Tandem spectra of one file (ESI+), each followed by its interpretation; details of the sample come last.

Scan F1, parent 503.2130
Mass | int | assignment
85.0289 | 353 | C4H5O2+
97.0289 | 93 | C5H5O2+
99.0444 | 55 | C5H7O2+
103.0394 | 416 | C4H7O3+
109.0288 | 97 | C6H5O2+
127.0391 | 744 | 
145.0495 | 541 | C6H9O4+
163.0601 | 319 | C6H11O5+
179.1068 | 58 | C11H15O2+
187.0602 | 78 | C8H11O5+
197.1172 | 1000 | C11H17O3+
205.0708 | 63 | C8H13O6+
209.1536 | 167 | C13H21O2+
227.0914 | 43 | C11H15O5+
271.0811 | 77 | C12H15O7+
289.0917 | 46 | C12H17O8+
307.1026 | 46 | C12H19O9+
503.2117 | 69 | C23H35O12+ (precursor)
Call: Ion C23H35O12+, likely [M+H]+ of C23H34O12; structure open. Class: Saccharolipids. RT = 4.5 min

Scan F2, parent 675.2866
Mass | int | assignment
85.0289 | 187 | C4H5O2+
97.0289 | 97 | C5H5O2+
99.0444 | 53 | C5H7O2+
103.0394 | 182 | C4H7O3+
109.0287 | 259 | C6H5O2+
127.0391 | 1000 | 
137.0962 | 158 | C9H13O+
145.0495 | 422 | C6H9O4+
163.0605 | 82 | C6H11O5+
187.0601 | 246 | C8H11O5+
205.0707 | 60 | C8H13O6+
207.1381 | 182 | C13H19O2+
253.0705 | 121 | C12H13O6+
271.0811 | 313 | C12H15O7+
289.0918 | 124 | C12H17O8+
397.1132 | 84 | C18H21O10+
415.1232 | 174 | C18H23O11+
433.1338 | 101 | C18H25O12+
Call: Ion C31H47O16+, likely [M+H]+ of C31H46O16; structure open. RT = 4.5 min

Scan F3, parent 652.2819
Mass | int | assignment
69.0342 | 38 | 
71.0498 | 232 | C4H7O+
75.0447 | 46 | C3H7O2+
83.0497 | 615 | C5H7O+
85.0289 | 1000 | C4H5O2+
97.0289 | 118 | C5H5O2+
111.0444 | 598 | C6H7O2+
127.0391 | 300 | 
129.0547 | 880 | C6H9O3+
145.0495 | 295 | C6H9O4+
147.0651 | 303 | C6H11O4+
163.0602 | 68 | C6H11O5+
165.0911 | 84 | C10H13O2+
207.0653 | 43 | C11H11O4+
237.0762 | 119 | C12H13O5+
255.0862 | 207 | C12H15O6+
273.0966 | 153 | C12H17O7+
309.1179 | 45 | C12H21O9+
Call: Ion C28H46NO16+, likely [M+NH4]+ of C28H42O16; structure open. RT = 4.5 min

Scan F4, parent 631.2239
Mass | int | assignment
83.0498 | 127 | C5H7O+
85.0289 | 40 | C4H5O2+
97.0289 | 38 | 
101.0602 | 20 | 
109.0288 | 32 | 
127.0393 | 73 | 
145.0495 | 35 | 
175.0391 | 141 | C10H7O3+
187.0606 | 23 | 
207.0652 | 1000 | C11H11O4+
227.0907 | 40 | C11H15O5+
245.1011 | 48 | C11H17O6+
351.1075 | 51 | C17H19O8+
369.1179 | 26 | 
Call: Ion C28H39O16+, likely [M+H]+ of C28H38O16; structure open. RT = 4.5 min

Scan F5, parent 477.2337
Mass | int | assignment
85.0290 | 377 | C4H5O2+
95.0860 | 331 | C7H11+
97.0289 | 155 | C5H5O2+
103.0393 | 334 | C4H7O3+
109.0287 | 117 | C6H5O2+
109.0651 | 93 | C7H9O+
109.1015 | 85 | C8H13+
113.0963 | 611 | C7H13O+
127.0391 | 875 | 
127.1120 | 87 | C8H15O+
145.0495 | 526 | C6H9O4+
153.1273 | 1000 | C10H17O+
155.1430 | 235 | C10H19O+
163.0600 | 166 | C6H11O5+
171.1379 | 403 | C10H19O2+
187.0599 | 141 | C8H11O5+
213.1483 | 81 | C12H21O3+
271.0807 | 105 | C12H15O7+
Call: Composition C22H37O11+; not identified further. RT = 4.6 min

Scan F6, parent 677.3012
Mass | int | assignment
85.0289 | 100 | C4H5O2+
103.0393 | 93 | C4H7O3+
107.0859 | 65 | C8H11+
109.0287 | 105 | C6H5O2+
127.0391 | 511 | 
133.1012 | 818 | C10H13+
137.0961 | 342 | C9H13O+
145.0496 | 210 | C6H9O4+
149.1324 | 71 | C11H17+
163.0602 | 80 | C6H11O5+
187.0602 | 126 | C8H11O5+
191.1429 | 1000 | C13H19O+
205.0710 | 56 | C8H13O6+
209.1536 | 210 | C13H21O2+
253.0707 | 60 | C12H13O6+
271.0810 | 165 | C12H15O7+
289.0914 | 77 | C12H17O8+
415.1226 | 66 | C18H23O11+
Call: Ion C31H49O16+, likely [M+H]+ of C31H48O16; structure open. RT = 4.6 min.
Possible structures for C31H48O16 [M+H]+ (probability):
  CC1=CC(=O)CC(C)(C)C1C=CC(C)OC1OC(COC(=O)CC(C)(O)CC(=O)O)C(O)C(O)C1OC1OC(CO)C(O)C(O)C1O (in silico) (11%)
  none of these (89%)

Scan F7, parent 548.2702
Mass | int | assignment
85.0289 | 437 | C4H5O2+
103.0394 | 353 | C4H7O3+
107.0859 | 523 | C8H11+
123.1170 | 84 | C9H15+
127.0391 | 466 | 
131.0856 | 364 | C10H11+
137.0962 | 79 | C9H13O+
145.0495 | 597 | C6H9O4+
147.1169 | 66 | C11H15+
149.0962 | 138 | C10H13O+
163.0601 | 633 | C6H11O5+
187.0601 | 65 | C8H11O5+
189.1274 | 531 | C13H17O+
207.1380 | 1000 | C13H19O2+
209.1536 | 74 | C13H21O2+
271.0811 | 99 | C12H15O7+
289.0917 | 72 | C12H17O8+
307.1021 | 173 | C12H19O9+
Call: Ion C25H42NO12+, likely [M+NH4]+ of C25H38O12; structure open. RT = 4.6 min.
Possible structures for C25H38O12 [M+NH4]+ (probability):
  CC1=CC(=O)CC(C)(C)C1(O)C=CC(C)OC1OC(COC(=O)CC(C)(O)CC(=O)O)C(O)C(O)C1O (15%)
  CC(=O)C=C=C1C(C)(C)CC(O)CC1(C)OC1OC(COC(=O)CC(C)(O)CC(=O)O)C(O)C(O)C1O (in silico) (6%)
  none of these (79%)

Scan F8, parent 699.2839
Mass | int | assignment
207.0653 | 85 | C11H11O4+
331.0811 | 220 | C17H15O7+
347.0919 | 28 | 
475.2302 | 72 | C24H36NaO8+
537.2308 | 1000 | C25H38NaO11+
699.2834 | 677 | C31H48NaO16+ (precursor)
Call: Ion C31H48NaO16+, likely [M+Na]+ of C31H48O16; structure open. RT = 4.8 min

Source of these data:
Organism: Clusia rosea
Acquired on: Orbitrap Fusion
Material: leaf
Setting: botanical garden, adult live plants
Study: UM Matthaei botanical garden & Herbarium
